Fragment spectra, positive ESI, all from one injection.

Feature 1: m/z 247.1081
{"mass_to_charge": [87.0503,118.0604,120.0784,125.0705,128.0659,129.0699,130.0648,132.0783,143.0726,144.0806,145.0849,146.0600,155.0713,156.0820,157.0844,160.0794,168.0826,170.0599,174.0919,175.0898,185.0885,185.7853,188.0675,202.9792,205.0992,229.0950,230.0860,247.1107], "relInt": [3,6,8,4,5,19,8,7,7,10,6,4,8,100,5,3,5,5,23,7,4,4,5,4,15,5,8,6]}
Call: Ion C13H15N2O3+, likely [M+H]+ of C13H14N2O3; structure open. tR 1.5 min.
Candidates for C13H14N2O3 [M+H]+, with the chance of each: O=C(O)C1Cc2c([nH]c3ccccc23)C(CO)N1 0.10; other 0.90
Peak formulas, by exact mass: 229.0950: C13H13N2O2+ (H2O lost); 174.0919: C11H12NO+ (C2H3NO2 lost); 170.0599: C11H8NO+ (C2H7NO2 lost); 156.0820: C11H10N+ (C2H5NO3 lost); 155.0713: C8H11O3+ (C5H4N2 lost); 144.0806: C10H10N+; 130.0648: C9H8N+; 129.0699: C10H9+

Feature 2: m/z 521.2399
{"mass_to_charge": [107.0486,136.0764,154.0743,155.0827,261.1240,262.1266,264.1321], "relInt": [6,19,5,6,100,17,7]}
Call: Composition C28H33N4O6+; not identified further. tR 1.5 min.
Peak formulas, by exact mass: 264.1321: C13H18N3O3+; 155.0827: C7H11N2O2+; 136.0764: C8H10NO+; 107.0486: C7H7O+

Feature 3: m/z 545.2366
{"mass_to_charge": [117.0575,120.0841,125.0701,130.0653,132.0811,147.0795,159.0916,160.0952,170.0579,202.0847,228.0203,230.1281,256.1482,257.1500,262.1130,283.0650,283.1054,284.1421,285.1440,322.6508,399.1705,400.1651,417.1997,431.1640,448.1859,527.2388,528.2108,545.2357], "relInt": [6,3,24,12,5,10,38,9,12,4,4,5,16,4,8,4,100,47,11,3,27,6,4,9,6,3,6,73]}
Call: Ion C25H33N6O8+, likely [M+H]+ of C25H32N6O8; structure open. tR 1.6 min.
Candidates for C25H32N6O8 [M+H]+, with the chance of each: NC(=O)CCC(NC(=O)C(CC(=O)O)NC(=O)C(Cc1c[nH]c2ccccc12)NC(=O)C1CCCN1)C(=O)O (in silico) 0.21; other 0.79
Peak formulas, by exact mass: 545.2357: C25H33N6O8+ (precursor); 528.2108: C25H30N5O8+ (NH3 lost); 431.1640: C19H23N6O6+; 400.1651: C24H22N3O3+; 262.1130: C8H16N5O5+; 256.1482: C8H22N3O6+; 230.1281: C13H16N3O+; 202.0847: C12H12NO2+; 159.0916: C10H11N2+; 147.0795: C10H11O+; 132.0811: C9H10N+; 130.0653: C9H8N+; 125.0701: C6H9N2O+

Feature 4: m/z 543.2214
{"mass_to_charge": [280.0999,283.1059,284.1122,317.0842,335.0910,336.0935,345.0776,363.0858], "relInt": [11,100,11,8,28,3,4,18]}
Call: Composition C28H32N4NaO6+; not identified further. Likely class: Carboxylic acids and derivatives. tR 1.6 min.

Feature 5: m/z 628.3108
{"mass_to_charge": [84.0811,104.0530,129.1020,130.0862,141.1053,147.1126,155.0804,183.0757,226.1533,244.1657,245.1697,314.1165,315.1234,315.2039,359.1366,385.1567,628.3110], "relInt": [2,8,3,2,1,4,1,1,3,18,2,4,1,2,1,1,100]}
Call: Ion C27H46N7O8S+, likely [M+H]+ of C27H45N7O8S; structure open. Likely class: Polypeptides. tR 1.7 min.
Candidates for C27H45N7O8S [M+H]+, with the chance of each: CSCCC(NC(=O)C(C)NC(=O)C1CCC(=O)N1)C(=O)NC(C)C(=O)N1CCCC1C(=O)NC(CCCCN)C(=O)O (in silico) 0.20; other 0.80
Peak formulas, by exact mass: 628.3110: C27H46N7O8S+ (precursor); 244.1657: C11H22N3O3+; 226.1533: C11H20N3O2+; 183.0757: C8H11N2O3+; 155.0804: C7H11N2O2+; 147.1126: C6H15N2O2+; 130.0862: C6H12NO2+; 129.1020: C6H13N2O+; 104.0530: C4H10NS+; 84.0811: C5H10N+

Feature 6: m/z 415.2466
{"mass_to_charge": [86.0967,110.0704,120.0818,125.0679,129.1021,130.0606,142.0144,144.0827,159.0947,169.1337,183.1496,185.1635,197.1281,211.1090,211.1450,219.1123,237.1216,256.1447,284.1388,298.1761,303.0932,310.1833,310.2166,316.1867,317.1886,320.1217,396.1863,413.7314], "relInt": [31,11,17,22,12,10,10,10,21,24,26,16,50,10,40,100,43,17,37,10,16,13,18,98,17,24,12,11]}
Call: Not annotated. tR 1.8 min.

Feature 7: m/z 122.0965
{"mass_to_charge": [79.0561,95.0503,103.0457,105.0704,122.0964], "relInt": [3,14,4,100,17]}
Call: Composition C8H12N+; not identified further. Likely class: Benzene and substituted derivatives. tR 1.8 min.
Peak formulas, by exact mass: 122.0964: C8H12N+ (precursor); 105.0704: C8H9+ (NH3 lost)

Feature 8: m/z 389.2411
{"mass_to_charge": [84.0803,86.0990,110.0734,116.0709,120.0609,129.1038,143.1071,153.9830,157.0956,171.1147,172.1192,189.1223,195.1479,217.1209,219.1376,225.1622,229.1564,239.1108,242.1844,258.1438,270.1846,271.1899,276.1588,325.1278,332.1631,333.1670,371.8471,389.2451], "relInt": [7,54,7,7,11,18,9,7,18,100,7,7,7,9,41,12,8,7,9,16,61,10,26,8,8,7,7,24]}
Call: Ion C17H33N4O6+, likely [M+H]+ of C17H32N4O6; structure open. Likely class: Polypeptides. tR 1.8 min.
Peak formulas, by exact mass: 276.1588: C16H22NO3+; 258.1438: C11H20N3O4+; 242.1844: C12H24N3O2+; 219.1376: C14H19O2+; 217.1209: C14H17O2+; 195.1479: C11H19N2O+; 189.1223: C8H17N2O3+; 171.1147: C13H15+; 157.0956: C7H13N2O2+; 143.1071: C8H15O2+; 116.0709: C5H10NO2+; 84.0803: C5H10N+

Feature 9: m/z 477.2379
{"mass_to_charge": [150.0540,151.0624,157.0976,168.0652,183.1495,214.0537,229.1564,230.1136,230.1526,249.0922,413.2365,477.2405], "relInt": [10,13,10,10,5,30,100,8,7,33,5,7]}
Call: Ion C20H37N4O7S+, likely [M+H]+ of C20H36N4O7S; structure open. Likely class: Polypeptides. tR 1.9 min.
Candidates for C20H36N4O7S [M+H]+, with the chance of each: CCC(C)C(NC(=O)C1CCCN1C(=O)C(CCS(C)=O)NC(=O)C(N)C(C)O)C(=O)O (in silico) 0.08; CC(C)CC(NC(=O)C1CCCN1C(=O)C(CCS(C)=O)NC(=O)C(N)C(C)O)C(=O)O (in silico) 0.03; other 0.89
Peak formulas, by exact mass: 477.2405: C20H37N4O7S+ (precursor); 413.2365: C19H33N4O6+ (CH4OS lost); 230.1526: C15H20NO+; 230.1136: C9H16N3O4+; 214.0537: C9H12NO3S+; 183.1495: C10H19N2O+; 168.0652: C8H10NO3+; 157.0976: C7H13N2O2+; 150.0540: C8H8NO2+

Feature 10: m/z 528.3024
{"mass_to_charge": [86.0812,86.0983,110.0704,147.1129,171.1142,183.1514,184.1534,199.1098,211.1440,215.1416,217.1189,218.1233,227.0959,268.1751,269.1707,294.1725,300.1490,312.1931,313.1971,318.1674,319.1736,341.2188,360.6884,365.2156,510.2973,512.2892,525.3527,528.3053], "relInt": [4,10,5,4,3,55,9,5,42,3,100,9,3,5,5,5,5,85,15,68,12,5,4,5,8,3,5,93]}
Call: Ion C24H42N5O8+, likely [M+H]+ of C24H41N5O8; structure open. Likely class: Polypeptides. tR 2.0 min.
Candidates for C24H41N5O8 [M+H]+, with the chance of each: CCC(C)C(NC(=O)C1CCCN1)C(=O)NC(C(=O)N1CCCC1C(=O)NC(C(=O)O)C(C)O)C(C)O (in silico) 0.08; CC(C)CC(NC(=O)C1CCCN1)C(=O)NC(C(=O)N1CCCC1C(=O)NC(C(=O)O)C(C)O)C(C)O (in silico) 0.05; other 0.87
Peak formulas, by exact mass: 528.3053: C24H42N5O8+ (precursor); 312.1931: C15H26N3O4+; 300.1490: C8H22N5O7+; 269.1707: C10H25N2O6+; 217.1189: C9H17N2O4+; 211.1440: C11H19N2O2+; 147.1129: C6H15N2O2+; 110.0704: C5H8N3+

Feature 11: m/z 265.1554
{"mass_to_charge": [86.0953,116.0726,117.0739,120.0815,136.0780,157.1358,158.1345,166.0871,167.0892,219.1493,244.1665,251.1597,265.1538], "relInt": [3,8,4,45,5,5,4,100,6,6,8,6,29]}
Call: Ion C14H21N2O3+, likely [M+H]+ of C14H20N2O3; structure open. Likely class: Carboxylic acids and derivatives. tR 2.0 min.
Candidates for C14H20N2O3 [M+H]+, with the chance of each: Valylphenylalanine, CC(C)C(N)C(=O)NC(Cc1ccccc1)C(=O)O 0.30; other 0.70
Peak formulas, by exact mass: 265.1538: C14H21N2O3+ (precursor); 219.1493: C13H19N2O+ (CH2O2 lost); 166.0871: C9H12NO2+ (C5H9NO lost); 120.0815: C8H10N+

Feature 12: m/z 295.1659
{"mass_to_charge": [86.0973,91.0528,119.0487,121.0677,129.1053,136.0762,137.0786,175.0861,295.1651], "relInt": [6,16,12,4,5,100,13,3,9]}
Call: Tentative: H-Tyr-Leu-OH (C15H22N2O4, [M+H]+), CC(C)CC(NC(=O)C(N)Cc1ccc(O)cc1)C(=O)O, or a close isomer. The isomer H-Tyr-Ile-OH (CCC(C)C(NC(=O)C(N)Cc1ccc(O)cc1)C(=O)O) fits about as well. tR 2.0 min.
Peak formulas, by exact mass: 295.1651: C15H23N2O4+ (precursor); 136.0762: C8H10NO+; 119.0487: C8H7O+; 91.0528: C7H7+; 86.0973: C5H12N+

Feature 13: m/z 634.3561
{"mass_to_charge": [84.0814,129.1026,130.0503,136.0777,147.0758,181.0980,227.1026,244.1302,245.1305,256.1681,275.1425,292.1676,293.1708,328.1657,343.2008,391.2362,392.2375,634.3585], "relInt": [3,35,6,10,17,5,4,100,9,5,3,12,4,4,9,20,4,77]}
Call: Ion C30H48N7O8+, likely [M+H]+ of C30H47N7O8; structure open. tR 2.0 min.
Candidates for C30H47N7O8 [M+H]+, with the chance of each: CC(C)C(NC(=O)C(CCCCN)NC(=O)C(N)Cc1ccc(O)cc1)C(=O)N1CCCC1C(=O)NC(CCC(N)=O)C(=O)O (in silico) 0.21; CC(C)C(NC(=O)C(Cc1ccc(O)cc1)NC(=O)C(N)CCCCN)C(=O)N1CCCC1C(=O)NC(CCC(N)=O)C(=O)O (in silico) 0.04; other 0.75
Peak formulas, by exact mass: 634.3585: C30H48N7O8+ (precursor); 343.2008: C20H27N2O3+; 256.1681: C17H22NO+; 181.0980: C9H13N2O2+; 147.0758: C5H11N2O3+; 130.0503: C5H8NO3+; 129.1026: C6H13N2O+

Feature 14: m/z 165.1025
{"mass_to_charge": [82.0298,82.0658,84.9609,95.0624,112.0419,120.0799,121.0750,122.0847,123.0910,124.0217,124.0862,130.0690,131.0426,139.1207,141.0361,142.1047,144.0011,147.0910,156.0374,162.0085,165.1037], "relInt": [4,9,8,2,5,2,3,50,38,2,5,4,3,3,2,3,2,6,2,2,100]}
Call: Ion C9H13N2O+, likely [M+H]+ of C9H12N2O; structure open. Likely class: Diazines. tR 2.1 min.
Peak formulas, by exact mass: 165.1037: C9H13N2O+ (precursor); 147.0910: C9H11N2+ (H2O lost); 123.0910: C7H11N2+ (C2H2O lost); 121.0750: C7H9N2+ (C2H4O lost); 120.0799: C8H10N+ (CH3NO lost); 82.0658: C5H8N+ (C4H5NO lost); 82.0298: C4H4NO+ (C5H9N lost)

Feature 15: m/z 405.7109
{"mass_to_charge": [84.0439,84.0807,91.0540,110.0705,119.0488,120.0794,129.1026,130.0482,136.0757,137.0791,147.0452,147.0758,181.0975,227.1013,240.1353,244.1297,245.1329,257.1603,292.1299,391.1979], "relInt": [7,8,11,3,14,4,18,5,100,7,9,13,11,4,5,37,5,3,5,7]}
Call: Unknown. tR 2.3 min.

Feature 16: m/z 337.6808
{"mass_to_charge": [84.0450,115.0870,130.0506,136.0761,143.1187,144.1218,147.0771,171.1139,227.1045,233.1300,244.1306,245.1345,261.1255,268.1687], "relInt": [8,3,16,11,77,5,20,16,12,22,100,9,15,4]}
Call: No confident match or formula. tR 2.3 min.

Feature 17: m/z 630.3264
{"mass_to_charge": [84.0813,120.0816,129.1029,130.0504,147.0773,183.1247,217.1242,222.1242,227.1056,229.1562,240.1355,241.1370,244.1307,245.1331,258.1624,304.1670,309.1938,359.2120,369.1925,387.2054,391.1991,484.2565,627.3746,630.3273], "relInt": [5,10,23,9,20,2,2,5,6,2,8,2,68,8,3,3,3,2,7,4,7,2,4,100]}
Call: Ion C30H44N7O8+, likely [M+H]+ of C30H43N7O8; structure open. Likely class: Polypeptides. tR 2.4 min.
Candidates for C30H43N7O8 [M+H]+, with the chance of each: NCCCCC(NC(=O)C1CCC(=O)N1)C(=O)NC(Cc1ccccc1)C(=O)N1CCCC1C(=O)NC(CCC(N)=O)C(=O)O (in silico) 0.23; other 0.77
Peak formulas, by exact mass: 630.3273: C30H44N7O8+ (precursor); 222.1242: C11H16N3O2+; 147.0773: C5H11N2O3+; 130.0504: C5H8NO3+; 129.1029: C6H13N2O+; 120.0816: C8H10N+; 84.0813: C5H10N+

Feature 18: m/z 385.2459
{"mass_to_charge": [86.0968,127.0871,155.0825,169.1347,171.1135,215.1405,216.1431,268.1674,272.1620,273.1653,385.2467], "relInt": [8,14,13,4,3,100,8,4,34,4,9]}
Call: Ion C18H33N4O5+, likely [M+H]+ of C18H32N4O5; structure open. Likely class: Polypeptides. tR 2.4 min.
Candidates for C18H32N4O5 [M+H]+, with the chance of each: CCC(C)C(N)C(=O)NCC(=O)N1CCCC1C(=O)NC(C(=O)O)C(C)C (in silico) 0.11; CC(C)CC(N)C(=O)NCC(=O)N1CCCC1C(=O)NC(C(=O)O)C(C)C (in silico) 0.11; other 0.78
Peak formulas, by exact mass: 385.2467: C18H33N4O5+ (precursor); 155.0825: C7H11N2O2+; 127.0871: C6H11N2O+; 86.0968: C5H12N+

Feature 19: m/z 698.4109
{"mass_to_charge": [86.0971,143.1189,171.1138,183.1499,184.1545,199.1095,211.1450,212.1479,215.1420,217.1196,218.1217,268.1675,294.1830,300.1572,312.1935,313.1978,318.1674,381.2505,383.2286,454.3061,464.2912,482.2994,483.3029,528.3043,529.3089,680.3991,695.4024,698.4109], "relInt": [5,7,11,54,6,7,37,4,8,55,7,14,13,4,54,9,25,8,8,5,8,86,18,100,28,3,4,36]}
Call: Ion C32H56N7O10+, likely [M+H]+ of C32H55N7O10; structure open. Likely class: Polypeptides. tR 2.4 min.
Peak formulas, by exact mass: 698.4109: C32H56N7O10+ (precursor); 215.1420: C15H19O+; 211.1450: C11H19N2O2+; 183.1499: C10H19N2O+; 171.1138: C8H15N2O2+; 143.1189: C7H15N2O+; 86.0971: C5H12N+

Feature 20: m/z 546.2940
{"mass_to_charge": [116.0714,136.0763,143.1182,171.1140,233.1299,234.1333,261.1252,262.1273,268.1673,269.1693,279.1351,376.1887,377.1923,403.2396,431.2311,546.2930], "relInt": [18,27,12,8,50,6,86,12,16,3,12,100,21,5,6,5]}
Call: Ion C27H40N5O7+, likely [M+H]+ of C27H39N5O7; structure open. Likely class: Polypeptides. tR 2.4 min.
Candidates for C27H39N5O7 [M+H]+, with the chance of each: CC(N)C(=O)NC(C(=O)N1CCCC1C(=O)NC(Cc1ccc(O)cc1)C(=O)N1CCCC1C(=O)O)C(C)C 0.09; CCC(C)C(NC(=O)CN)C(=O)N1CCCC1C(=O)NC(Cc1ccc(O)cc1)C(=O)N1CCCC1C(=O)O (in silico) 0.03; other 0.88
Peak formulas, by exact mass: 171.1140: C8H15N2O2+; 143.1182: C7H15N2O+; 136.0763: C8H10NO+; 116.0714: C5H10NO2+

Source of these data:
Organism listed for the study: Escherichia coli
Acquired on: maXis 4G
This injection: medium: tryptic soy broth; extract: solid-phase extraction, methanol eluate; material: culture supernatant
Project: AMG Bloom Attack
Keywords: bacteria, cultures, bloom
Accession: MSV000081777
